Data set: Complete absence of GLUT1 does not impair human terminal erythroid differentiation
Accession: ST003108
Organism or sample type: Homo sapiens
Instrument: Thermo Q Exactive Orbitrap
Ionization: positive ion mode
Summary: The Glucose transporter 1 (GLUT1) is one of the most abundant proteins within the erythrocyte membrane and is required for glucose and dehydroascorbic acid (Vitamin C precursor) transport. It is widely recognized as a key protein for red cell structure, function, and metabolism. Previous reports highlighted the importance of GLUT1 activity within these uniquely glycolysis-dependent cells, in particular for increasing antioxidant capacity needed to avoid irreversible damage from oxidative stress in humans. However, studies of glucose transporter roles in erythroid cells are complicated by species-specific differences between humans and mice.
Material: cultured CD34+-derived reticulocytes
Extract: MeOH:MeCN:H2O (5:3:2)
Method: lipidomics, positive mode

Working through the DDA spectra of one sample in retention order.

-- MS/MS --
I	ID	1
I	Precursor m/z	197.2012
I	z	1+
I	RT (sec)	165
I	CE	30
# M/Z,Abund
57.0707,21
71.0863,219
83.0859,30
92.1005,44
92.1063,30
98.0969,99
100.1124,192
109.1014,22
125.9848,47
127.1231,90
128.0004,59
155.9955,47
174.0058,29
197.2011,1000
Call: Ion formula C12H25N2+; adduct and structure open. (p = 0.99).
Fragment ions: m/z 57.0707 C4H9+ | m/z 71.0863 C5H11+ | m/z 83.0859 C6H11+ | m/z 98.0969 C6H12N+ (C6H13N lost) | m/z 100.1124 C6H14N+ (C6H11N lost) | m/z 109.1014 C8H13+ (C4H12N2 lost) | m/z 127.1231 C7H15N2+ (C5H10 lost) | m/z 197.2011 precursor

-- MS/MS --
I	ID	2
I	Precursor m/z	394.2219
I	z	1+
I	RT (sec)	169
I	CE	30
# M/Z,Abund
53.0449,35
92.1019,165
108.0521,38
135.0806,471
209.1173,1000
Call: C21H28O6, seen as [M+NH4]+; assigned to Bisphenol A bis(2,3-dihydroxypropyl) ether, CC(C)(c1ccc(OCC(O)CO)cc1)c1ccc(OCC(O)CO)cc1. (p = 0.93).
Chance of each structure for C21H28O6 [M+NH4]+: Bisphenol A bis(2,3-dihydroxypropyl) ether, CC(C)(c1ccc(OCC(O)CO)cc1)c1ccc(OCC(O)CO)cc1, p=93% | other, p=7%
Fragment ions: m/z 135.0806 C9H11O+ | m/z 209.1173 C12H17O3+

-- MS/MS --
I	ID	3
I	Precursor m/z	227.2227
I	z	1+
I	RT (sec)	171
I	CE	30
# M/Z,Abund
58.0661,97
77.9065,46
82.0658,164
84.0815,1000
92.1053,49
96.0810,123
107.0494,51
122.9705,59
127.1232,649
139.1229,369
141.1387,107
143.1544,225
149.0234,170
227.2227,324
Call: Ion C12H27N4+, likely [M+H]+ of C12H26N4; structure open. (p = 0.97).
Chance of each structure for C12H26N4 [M+H]+: 1,5,9,13-tetrazacyclohexadec-13-ene, C1=NCCCNCCCNCCCNCC1, p=28% | 2-[4-(1,3-diazinan-2-yl)butyl]-1,3-diazinane, C1CNC(CCCCC2NCCCN2)NC1, p=6% | 1,4,8,11-tetrazabicyclo[6.6.2]hexadecane, C1CNCCN2CCCNCCN(C1)CC2, p=5% | 1-[4-(1,3-diazinan-2-yl)butyl]-1,3-diazinane, C1CNC(CCCCN2CCCNC2)NC1, p=3% | other, p=58%
Fragment ions: m/z 58.0661 C3H8N+ | m/z 82.0658 C5H8N+ | m/z 84.0815 C5H10N+ | m/z 96.0810 C6H10N+ | m/z 127.1232 C7H15N2+ | m/z 139.1229 C8H15N2+ (C4H12N2 lost) | m/z 141.1387 C8H17N2+ (C4H10N2 lost) | m/z 143.1544 C8H19N2+ (C4H8N2 lost) | m/z 227.2227 precursor

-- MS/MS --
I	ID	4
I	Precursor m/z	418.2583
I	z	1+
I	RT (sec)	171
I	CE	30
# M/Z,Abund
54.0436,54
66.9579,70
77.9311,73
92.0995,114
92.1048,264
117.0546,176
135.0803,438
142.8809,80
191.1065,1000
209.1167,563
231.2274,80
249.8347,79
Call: Ion formula C24H36NO5+; adduct and structure open. This ion alone may not settle the call. (p = 0.95).
Fragment ions: m/z 117.0546 C5H9O3+ | m/z 135.0803 C9H11O+ | m/z 191.1065 C12H15O2+

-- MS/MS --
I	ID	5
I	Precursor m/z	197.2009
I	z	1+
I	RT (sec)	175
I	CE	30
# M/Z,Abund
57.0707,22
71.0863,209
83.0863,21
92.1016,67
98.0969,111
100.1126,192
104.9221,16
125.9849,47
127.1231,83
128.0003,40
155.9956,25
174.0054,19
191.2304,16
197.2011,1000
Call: Ion formula C12H25N2+; adduct and structure open. (p = 0.99).
Fragment ions: m/z 57.0707 C4H9+ | m/z 71.0863 C5H11+ | m/z 83.0863 C6H11+ | m/z 98.0969 C6H12N+ (C6H13N lost) | m/z 100.1126 C6H14N+ (C6H11N lost) | m/z 127.1231 C7H15N2+ (C5H10 lost) | m/z 197.2011 precursor

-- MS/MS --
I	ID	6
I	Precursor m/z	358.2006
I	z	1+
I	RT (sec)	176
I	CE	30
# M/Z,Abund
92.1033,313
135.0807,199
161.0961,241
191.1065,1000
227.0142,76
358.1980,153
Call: [M+NH4]+ of C21H24O4: Bisphenol A diglycidyl ether, CC(C)(c1ccc(OCC2CO2)cc1)c1ccc(OCC2CO2)cc1, or an isomer much like it. (p = 0.98).
Chance of each structure for C21H24O4 [M+NH4]+: Bisphenol A diglycidyl ether, CC(C)(c1ccc(OCC2CO2)cc1)c1ccc(OCC2CO2)cc1, p=47% | other, p=53%
Fragment ions: m/z 135.0807 C9H11O+ | m/z 161.0961 C11H13O+ | m/z 191.1065 C12H15O2+

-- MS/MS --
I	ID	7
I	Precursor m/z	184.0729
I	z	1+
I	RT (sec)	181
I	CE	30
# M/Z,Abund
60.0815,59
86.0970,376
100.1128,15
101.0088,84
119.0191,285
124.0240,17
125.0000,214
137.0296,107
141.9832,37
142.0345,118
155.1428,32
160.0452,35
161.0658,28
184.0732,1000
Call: Ion formula C5H15NO4P+; adduct and structure open. May be an in-source fragment. (p = 1.00).
Fragment ions: m/z 60.0815 C3H10N+ | m/z 86.0970 C5H12N+ (H3PO4 lost) | m/z 125.0000 C2H6O4P+ (C3H9N lost) | m/z 184.0732 precursor

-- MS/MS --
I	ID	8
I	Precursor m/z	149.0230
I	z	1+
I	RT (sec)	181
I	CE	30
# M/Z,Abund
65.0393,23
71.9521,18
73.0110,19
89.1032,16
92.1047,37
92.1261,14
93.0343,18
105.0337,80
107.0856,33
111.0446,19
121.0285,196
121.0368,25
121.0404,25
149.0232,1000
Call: Ion formula C8H5O3+; adduct and structure open. May be an in-source fragment. (p = 0.99).
Fragment ions: m/z 65.0393 C5H5+ (C3O3 lost) | m/z 93.0343 C6H5O+ (C2O2 lost) | m/z 105.0337 C7H5O+ (CO2 lost) | m/z 121.0285 C7H5O2+ (CO lost) | m/z 149.0232 precursor
